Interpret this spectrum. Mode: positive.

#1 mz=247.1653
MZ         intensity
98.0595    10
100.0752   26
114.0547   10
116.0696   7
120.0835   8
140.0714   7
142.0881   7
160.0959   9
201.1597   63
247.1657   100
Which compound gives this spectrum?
The ion is C11H23N2O4+. Another ion of the same compound would help confirm this. Estimated probability 0.94. Observed at 0.5 min.

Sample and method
Species: Acinonyx jubatus
MS platform: maXis
Preparation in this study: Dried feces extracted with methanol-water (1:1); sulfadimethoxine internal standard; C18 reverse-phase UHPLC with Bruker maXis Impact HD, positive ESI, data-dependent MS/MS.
Time: DAY 38
Health: healthy
Material: feces
Method: C18 positive ESI maXis
Treatment: diet change to new meat diet
Title: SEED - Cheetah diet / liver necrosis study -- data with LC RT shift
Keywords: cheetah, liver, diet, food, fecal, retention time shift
